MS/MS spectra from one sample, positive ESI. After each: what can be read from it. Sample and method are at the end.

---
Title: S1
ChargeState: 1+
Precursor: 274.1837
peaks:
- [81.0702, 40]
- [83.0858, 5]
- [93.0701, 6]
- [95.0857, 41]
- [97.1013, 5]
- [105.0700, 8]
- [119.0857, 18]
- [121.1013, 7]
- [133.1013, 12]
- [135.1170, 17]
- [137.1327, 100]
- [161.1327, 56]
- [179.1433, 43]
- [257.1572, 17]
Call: Ion formula C14H28NO2S+; adduct and structure open. Retention time: 7.7 min.
Assigned peaks: 81.0702 C6H9+; 83.0858 C6H11+; 93.0701 C7H9+; 95.0857 C7H11+; 97.1013 C7H13+; 105.0700 C8H9+; 119.0857 C9H11+; 121.1013 C9H13+; 133.1013 C10H13+; 135.1170 C10H15+; 137.1327 C10H17+; 161.1327 C12H17+; 179.1433 C12H19O+; 257.1572 C14H25O2S+

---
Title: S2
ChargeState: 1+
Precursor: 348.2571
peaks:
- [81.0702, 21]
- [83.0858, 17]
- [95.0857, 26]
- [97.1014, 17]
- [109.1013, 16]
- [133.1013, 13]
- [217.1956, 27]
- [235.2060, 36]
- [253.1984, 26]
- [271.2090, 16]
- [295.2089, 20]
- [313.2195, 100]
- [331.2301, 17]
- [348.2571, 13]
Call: Likely formula C18H34O3S ([M+NH4]+, ion C18H38NO3S+). Retention time: 7.8 min.
Assigned peaks: 81.0702 C6H9+; 83.0858 C6H11+; 95.0857 C7H11+; 97.1014 C7H13+; 109.1013 C8H13+; 133.1013 C10H13+; 217.1956 C16H25+; 235.2060 C16H27O+; 253.1984 C16H29S+; 271.2090 C16H31OS+; 295.2089 C18H31OS+; 313.2195 C18H33O2S+; 331.2301 C18H35O3S+; 348.2571 C18H38NO3S+ (precursor)

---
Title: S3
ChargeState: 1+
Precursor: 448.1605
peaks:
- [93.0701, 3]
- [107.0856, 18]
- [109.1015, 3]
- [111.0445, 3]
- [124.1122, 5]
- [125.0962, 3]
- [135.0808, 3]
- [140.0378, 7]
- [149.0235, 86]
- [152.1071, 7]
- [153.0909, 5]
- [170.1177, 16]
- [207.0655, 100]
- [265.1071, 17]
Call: Likely formula C22H22O9 ([M+NH4]+, ion C22H26NO9+). Retention time: 7.8 min.
Assigned peaks: 107.0856 C8H11+; 149.0235 C8H5O3+; 152.1071 C9H14NO+; 153.0909 C9H13O2+; 170.1177 C9H16NO2+; 207.0655 C11H11O4+; 265.1071 C14H17O5+

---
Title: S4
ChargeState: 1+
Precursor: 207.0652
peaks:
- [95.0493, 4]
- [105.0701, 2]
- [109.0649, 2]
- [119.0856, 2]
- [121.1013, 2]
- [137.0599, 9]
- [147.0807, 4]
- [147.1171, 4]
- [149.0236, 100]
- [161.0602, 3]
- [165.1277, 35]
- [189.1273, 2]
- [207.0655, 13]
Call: Ion formula C11H11O4+; adduct and structure open. Class: Benzene and substituted derivatives. Possibly an in-source product of S3. Retention time: 7.8 min.
Assigned peaks: 95.0493 C6H7O+; 137.0599 C8H9O2+; 149.0236 C8H5O3+; 207.0655 C11H11O4+ (precursor)

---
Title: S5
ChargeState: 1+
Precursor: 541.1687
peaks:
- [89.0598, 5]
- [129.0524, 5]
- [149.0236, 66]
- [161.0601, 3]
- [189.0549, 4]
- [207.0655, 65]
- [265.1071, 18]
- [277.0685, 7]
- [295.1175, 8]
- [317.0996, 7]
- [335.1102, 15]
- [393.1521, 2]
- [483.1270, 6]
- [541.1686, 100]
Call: Likely formula C26H30O11 ([M+Na]+, ion C26H30NaO11+). Retention time: 8.0 min.
Assigned peaks: 89.0598 C4H9O2+; 129.0524 C4H10NaO3+; 149.0236 C8H5O3+; 161.0601 C10H9O2+; 189.0549 C11H9O3+; 207.0655 C11H11O4+; 265.1071 C14H17O5+; 277.0685 C12H14NaO6+; 295.1175 C15H19O6+; 317.0996 C15H18NaO6+; 335.1102 C15H20NaO7+; 483.1270 C23H24NaO10+; 541.1686 C26H30NaO11+ (precursor)

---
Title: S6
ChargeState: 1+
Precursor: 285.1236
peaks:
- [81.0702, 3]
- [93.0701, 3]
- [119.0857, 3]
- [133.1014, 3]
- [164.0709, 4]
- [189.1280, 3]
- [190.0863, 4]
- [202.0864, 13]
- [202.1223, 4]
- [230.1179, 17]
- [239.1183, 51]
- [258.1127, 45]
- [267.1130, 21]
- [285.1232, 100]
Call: Likely formula C16H16N2O3 ([M+H]+, ion C16H17N2O3+). Retention time: 7.7 min.
Assigned peaks: 81.0702 C6H9+; 93.0701 C7H9+; 119.0857 C9H11+; 133.1014 C10H13+; 164.0709 C9H10NO2+; 189.1280 C13H17O+; 190.0863 C11H12NO2+; 202.0864 C12H12NO2+; 202.1223 C13H16NO+; 230.1179 C14H16NO2+; 239.1183 C15H15N2O+; 258.1127 C15H16NO3+; 267.1130 C16H15N2O2+; 285.1232 C16H17N2O3+ (precursor)

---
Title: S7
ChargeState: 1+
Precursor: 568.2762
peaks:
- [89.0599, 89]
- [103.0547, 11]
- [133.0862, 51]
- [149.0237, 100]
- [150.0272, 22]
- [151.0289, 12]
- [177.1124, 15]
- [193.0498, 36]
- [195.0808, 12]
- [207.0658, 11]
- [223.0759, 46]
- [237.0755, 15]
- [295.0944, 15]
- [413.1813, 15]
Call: Likely formula C28H38O11 ([M+NH4]+, ion C28H42NO11+). Class: Benzene and substituted derivatives. Retention time: 7.6 min.
Assigned peaks: 89.0599 C4H9O2+; 103.0547 C8H7+; 133.0862 C6H13O3+; 149.0237 C8H5O3+; 177.1124 C8H17O4+; 193.0498 C10H9O4+; 195.0808 C14H11O+; 207.0658 C11H11O4+; 223.0759 C15H11O2+; 237.0755 C12H13O5+; 413.1813 C20H29O9+

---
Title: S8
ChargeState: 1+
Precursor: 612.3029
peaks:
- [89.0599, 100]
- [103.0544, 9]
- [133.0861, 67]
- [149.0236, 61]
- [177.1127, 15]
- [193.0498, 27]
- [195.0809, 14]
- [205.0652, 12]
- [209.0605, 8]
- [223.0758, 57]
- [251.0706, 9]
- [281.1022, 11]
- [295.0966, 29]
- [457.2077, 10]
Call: Likely formula C30H42O12 ([M+NH4]+, ion C30H46NO12+). Class: Benzene and substituted derivatives. Retention time: 7.6 min.
Assigned peaks: 89.0599 C4H9O2+; 103.0544 C8H7+; 133.0861 C6H13O3+; 149.0236 C8H5O3+; 177.1127 C8H17O4+; 193.0498 C10H9O4+; 195.0809 C14H11O+; 205.0652 C15H9O+; 209.0605 C14H9O2+; 223.0758 C15H11O2+; 251.0706 C16H11O3+; 281.1022 C14H17O6+; 295.0966 C18H15O4+; 457.2077 C22H33O10+

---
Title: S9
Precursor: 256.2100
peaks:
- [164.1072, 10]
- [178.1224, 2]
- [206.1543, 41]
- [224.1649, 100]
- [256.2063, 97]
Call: Unassigned. Retention time: 8.0 min.

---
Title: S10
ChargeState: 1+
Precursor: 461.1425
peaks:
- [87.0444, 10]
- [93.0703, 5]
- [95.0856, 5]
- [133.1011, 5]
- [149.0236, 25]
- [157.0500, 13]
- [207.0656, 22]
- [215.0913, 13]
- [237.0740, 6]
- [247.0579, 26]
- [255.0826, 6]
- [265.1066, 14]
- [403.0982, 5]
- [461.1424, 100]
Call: Likely formula C21H26O10 ([M+Na]+, ion C21H26NaO10+). Retention time: 7.7 min.
Assigned peaks: 87.0444 C4H7O2+; 93.0703 C7H9+; 95.0856 C7H11+; 133.1011 C10H13+; 149.0236 C8H5O3+; 157.0500 C7H9O4+; 207.0656 C11H11O4+; 215.0913 C10H15O5+; 237.0740 C10H14NaO5+; 247.0579 C11H12NaO5+; 265.1066 C14H17O5+; 461.1424 C21H26NaO10+ (precursor)

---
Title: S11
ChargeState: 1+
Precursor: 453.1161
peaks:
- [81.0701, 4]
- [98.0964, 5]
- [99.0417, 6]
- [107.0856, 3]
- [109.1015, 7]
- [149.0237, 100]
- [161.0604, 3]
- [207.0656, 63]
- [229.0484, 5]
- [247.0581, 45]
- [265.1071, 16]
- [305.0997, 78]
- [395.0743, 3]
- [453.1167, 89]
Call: Likely formula C22H22O9 ([M+Na]+, ion C22H22NaO9+). Retention time: 7.9 min.
Assigned peaks: 99.0417 C3H8NaO2+; 109.1015 C8H13+; 149.0237 C8H5O3+; 207.0656 C11H11O4+; 229.0484 C11H10NaO4+; 247.0581 C11H12NaO5+; 265.1071 C14H17O5+; 305.0997 C14H18NaO6+; 453.1167 C22H22NaO9+ (precursor)

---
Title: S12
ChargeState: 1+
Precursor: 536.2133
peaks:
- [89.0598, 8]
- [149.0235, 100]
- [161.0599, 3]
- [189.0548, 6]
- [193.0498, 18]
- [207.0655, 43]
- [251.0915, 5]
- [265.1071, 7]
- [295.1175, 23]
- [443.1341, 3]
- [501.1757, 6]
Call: Likely formula C26H30O11 ([M+NH4]+, ion C26H34NO11+). Retention time: 8.0 min.
Assigned peaks: 89.0598 C4H9O2+; 149.0235 C8H5O3+; 189.0548 C11H9O3+; 193.0498 C10H9O4+; 207.0655 C11H11O4+; 251.0915 C13H15O5+; 265.1071 C14H17O5+; 295.1175 C15H19O6+; 501.1757 C26H29O10+

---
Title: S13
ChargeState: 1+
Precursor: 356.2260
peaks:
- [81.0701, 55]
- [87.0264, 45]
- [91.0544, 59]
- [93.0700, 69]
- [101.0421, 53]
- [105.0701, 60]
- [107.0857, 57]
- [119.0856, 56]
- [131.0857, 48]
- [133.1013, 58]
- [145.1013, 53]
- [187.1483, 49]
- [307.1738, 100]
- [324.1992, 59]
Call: Best ion formula, uncertain: C19H34NO3S+. Retention time: 7.9 min.
Assigned peaks: 81.0701 C6H9+; 87.0264 C4H7S+; 91.0544 C7H7+; 93.0700 C7H9+; 101.0421 C5H9S+; 105.0701 C8H9+; 107.0857 C8H11+; 119.0856 C9H11+; 131.0857 C10H11+; 133.1013 C10H13+; 145.1013 C11H13+; 187.1483 C14H19+; 307.1738 C18H27O2S+; 324.1992 C18H30NO2S+

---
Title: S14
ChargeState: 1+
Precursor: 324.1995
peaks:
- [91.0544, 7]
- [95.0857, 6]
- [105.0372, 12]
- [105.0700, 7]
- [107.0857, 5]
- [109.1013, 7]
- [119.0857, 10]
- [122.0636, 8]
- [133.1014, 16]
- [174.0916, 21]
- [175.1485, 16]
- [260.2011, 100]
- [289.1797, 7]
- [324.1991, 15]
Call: Ion formula C18H30NO2S+; adduct and structure open. Retention time: 7.6 min.
Assigned peaks: 91.0544 C7H7+; 95.0857 C7H11+; 105.0372 C4H9OS+; 105.0700 C8H9+; 107.0857 C8H11+; 109.1013 C8H13+; 119.0857 C9H11+; 122.0636 C4H12NOS+; 133.1014 C10H13+; 174.0916 C11H12NO+; 175.1485 C13H19+; 260.2011 C17H26NO+; 324.1991 C18H30NO2S+ (precursor)

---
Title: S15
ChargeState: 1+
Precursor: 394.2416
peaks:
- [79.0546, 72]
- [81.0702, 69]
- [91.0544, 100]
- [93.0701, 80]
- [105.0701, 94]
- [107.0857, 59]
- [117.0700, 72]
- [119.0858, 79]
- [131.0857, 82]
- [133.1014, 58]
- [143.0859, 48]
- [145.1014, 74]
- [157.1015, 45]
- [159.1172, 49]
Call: Ion formula C22H36NO3S+; adduct and structure open. Retention time: 7.9 min.
Assigned peaks: 79.0546 C6H7+; 81.0702 C6H9+; 91.0544 C7H7+; 93.0701 C7H9+; 105.0701 C8H9+; 107.0857 C8H11+; 117.0700 C9H9+; 119.0858 C9H11+; 131.0857 C10H11+; 133.1014 C10H13+; 143.0859 C11H11+; 145.1014 C11H13+; 157.1015 C12H13+; 159.1172 C12H15+

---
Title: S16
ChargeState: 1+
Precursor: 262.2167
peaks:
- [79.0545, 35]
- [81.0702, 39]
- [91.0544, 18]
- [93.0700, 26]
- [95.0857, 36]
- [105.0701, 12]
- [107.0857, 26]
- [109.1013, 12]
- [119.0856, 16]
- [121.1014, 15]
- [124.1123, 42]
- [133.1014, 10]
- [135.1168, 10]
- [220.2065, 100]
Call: Ion formula C17H28NO+; adduct and structure open. Retention time: 8.0 min.
Assigned peaks: 79.0545 C6H7+; 81.0702 C6H9+; 91.0544 C7H7+; 93.0700 C7H9+; 95.0857 C7H11+; 105.0701 C8H9+; 107.0857 C8H11+; 109.1013 C8H13+; 119.0856 C9H11+; 121.1014 C9H13+; 124.1123 C8H14N+; 133.1014 C10H13+; 135.1168 C10H15+; 220.2065 C15H26N+

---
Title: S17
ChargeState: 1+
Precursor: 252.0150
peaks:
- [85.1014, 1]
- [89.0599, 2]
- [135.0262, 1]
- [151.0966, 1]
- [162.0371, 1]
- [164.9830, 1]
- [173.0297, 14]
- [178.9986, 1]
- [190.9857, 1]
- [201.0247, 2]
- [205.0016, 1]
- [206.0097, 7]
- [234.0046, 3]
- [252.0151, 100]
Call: Likely formula C11H9NO2S2 ([M+H]+, ion C11H10NO2S2+). Retention time: 7.6 min.
Assigned peaks: 162.0371 C9H8NS+; 164.9830 C8H5S2+; 173.0297 C10H7NS+•; 178.9986 C9H7S2+; 201.0247 C11H7NOS+•; 206.0097 C10H8NS2+; 234.0046 C11H8NOS2+; 252.0151 C11H10NO2S2+ (precursor)
Possible structures for C11H9NO2S2 [M+H]+ (probability): Cc1ccsc1C=Cc1nc(C(=O)O)cs1 (in silico), p=0.16; 2-(2-methylsulfanylphenyl)-1,3-thiazole-4-carboxylic acid, CSc1ccccc1-c1nc(C(=O)O)cs1, p=0.06; Cc1ccc(C=Cc2nc(C(=O)O)cs2)s1 (in silico), p=0.04; something else, p=0.74

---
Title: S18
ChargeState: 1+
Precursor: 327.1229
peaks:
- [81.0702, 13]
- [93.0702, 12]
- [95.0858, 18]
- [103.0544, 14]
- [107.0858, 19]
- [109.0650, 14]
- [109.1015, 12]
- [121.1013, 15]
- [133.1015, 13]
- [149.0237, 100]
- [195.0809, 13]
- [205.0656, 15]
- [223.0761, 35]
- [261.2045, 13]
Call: Best ion formula, uncertain: C19H19O5+. Retention time: 7.6 min.
Assigned peaks: 81.0702 C6H9+; 93.0702 C7H9+; 95.0858 C7H11+; 103.0544 C8H7+; 107.0858 C8H11+; 109.0650 C7H9O+; 109.1015 C8H13+; 121.1013 C9H13+; 133.1015 C10H13+; 149.0237 C8H5O3+; 195.0809 C14H11O+; 205.0656 C15H9O+; 223.0761 C15H11O2+

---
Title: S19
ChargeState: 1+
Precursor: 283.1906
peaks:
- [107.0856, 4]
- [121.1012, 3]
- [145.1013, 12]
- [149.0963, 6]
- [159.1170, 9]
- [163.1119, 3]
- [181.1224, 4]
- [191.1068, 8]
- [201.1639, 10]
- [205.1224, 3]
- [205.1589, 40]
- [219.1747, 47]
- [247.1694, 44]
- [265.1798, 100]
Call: Likely formula C16H26O4 ([M+H]+, ion C16H27O4+). Retention time: 7.6 min.
Assigned peaks: 107.0856 C8H11+; 145.1013 C11H13+; 149.0963 C10H13O+; 201.1639 C15H21+; 205.1589 C14H21O+; 219.1747 C15H23O+; 247.1694 C16H23O2+; 265.1798 C16H25O3+

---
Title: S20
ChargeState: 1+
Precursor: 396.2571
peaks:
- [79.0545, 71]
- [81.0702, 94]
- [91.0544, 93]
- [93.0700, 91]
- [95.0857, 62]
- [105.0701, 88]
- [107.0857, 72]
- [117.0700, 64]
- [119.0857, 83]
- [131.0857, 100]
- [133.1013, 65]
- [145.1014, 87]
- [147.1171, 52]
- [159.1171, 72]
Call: Best ion formula, uncertain: C22H38NO3S+. Retention time: 8.1 min.
Assigned peaks: 79.0545 C6H7+; 81.0702 C6H9+; 91.0544 C7H7+; 93.0700 C7H9+; 95.0857 C7H11+; 105.0701 C8H9+; 107.0857 C8H11+; 117.0700 C9H9+; 119.0857 C9H11+; 131.0857 C10H11+; 133.1013 C10H13+; 145.1014 C11H13+; 147.1171 C11H15+; 159.1171 C12H15+

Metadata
Source given for the study: environmental samples
Instrument: Q Exactive
Run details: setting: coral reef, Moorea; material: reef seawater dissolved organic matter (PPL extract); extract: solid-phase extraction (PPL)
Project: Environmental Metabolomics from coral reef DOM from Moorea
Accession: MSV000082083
